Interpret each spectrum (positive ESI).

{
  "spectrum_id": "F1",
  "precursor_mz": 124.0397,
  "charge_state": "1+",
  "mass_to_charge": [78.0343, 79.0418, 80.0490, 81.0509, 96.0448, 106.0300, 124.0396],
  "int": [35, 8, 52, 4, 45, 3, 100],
  "annotation": ["C5H4N+ (CH2O2 lost)", "", "C5H6N+ (CO2 lost)", "", "C5H6NO+ (CO lost)", "C6H4NO+ (H2O lost)", "C6H6NO2+ (precursor)"]
}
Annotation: Ion formula C6H6NO2+; adduct and structure open. Eluted at 0.4 min.

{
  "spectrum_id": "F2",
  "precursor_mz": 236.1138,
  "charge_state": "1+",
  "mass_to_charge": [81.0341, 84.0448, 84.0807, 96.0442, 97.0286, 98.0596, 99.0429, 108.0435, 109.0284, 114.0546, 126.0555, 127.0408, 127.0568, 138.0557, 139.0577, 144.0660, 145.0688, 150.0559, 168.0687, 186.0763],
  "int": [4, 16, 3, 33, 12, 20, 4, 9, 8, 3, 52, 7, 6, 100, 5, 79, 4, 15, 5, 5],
  "annotation": ["", "C4H6NO+", "", "C5H6NO+", "", "", "", "", "", "", "C6H8NO2+", "", "", "C7H8NO2+ (C2H10O4 lost)", "", "C6H10NO3+ (C3H8O3 lost)", "", "", "", "C8H12NO4+ (CH6O2 lost)"]
}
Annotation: Formula C9H17NO6, ion [M+H]+. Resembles Methyl 2-acetamido-2-deoxy-beta-D-glucopyranoside (COC1OC(CO)C(O)C(O)C1NC(C)=O) but not peak for peak; possibly an isomer. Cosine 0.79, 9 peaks. Eluted at 0.4 min.

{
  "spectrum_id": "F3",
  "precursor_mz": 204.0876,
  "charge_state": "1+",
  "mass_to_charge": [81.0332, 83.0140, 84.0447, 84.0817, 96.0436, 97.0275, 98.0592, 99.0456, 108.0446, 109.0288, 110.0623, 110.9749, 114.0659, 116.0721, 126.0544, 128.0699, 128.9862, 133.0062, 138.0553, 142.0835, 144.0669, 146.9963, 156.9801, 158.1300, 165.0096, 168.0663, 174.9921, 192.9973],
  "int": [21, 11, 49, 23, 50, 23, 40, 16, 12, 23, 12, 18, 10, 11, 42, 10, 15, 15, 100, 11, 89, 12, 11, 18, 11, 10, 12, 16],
  "annotation": ["C5H5O+", "C4H3O2+", "C4H6NO+", "C5H10N+", "C5H6NO+", "C5H5O2+", "C5H8NO+", "C5H7O2+", "C6H6NO+ (C2H8O4 lost)", "C6H5O2+ (C2H9NO3 lost)", "", "", "", "C5H10NO2+ (C3H4O3 lost)", "C6H8NO2+ (C2H6O3 lost)", "C6H10NO2+ (C2H4O3 lost)", "", "", "C7H8NO2+ (CH6O3 lost)", "", "C6H10NO3+ (C2H4O2 lost)", "", "", "", "", "C8H10NO3+ (2 H2O lost)", "", ""]
}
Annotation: Ion formula C8H14NO5+; adduct and structure open. Eluted at 0.4 min.

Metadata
Organism or sample type: Mus musculus
MS platform: maXis
Study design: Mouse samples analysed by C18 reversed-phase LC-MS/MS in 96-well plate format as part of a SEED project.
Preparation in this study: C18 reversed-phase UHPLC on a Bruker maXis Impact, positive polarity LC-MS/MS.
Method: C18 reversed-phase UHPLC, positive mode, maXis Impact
Title: SEED - select analysis files
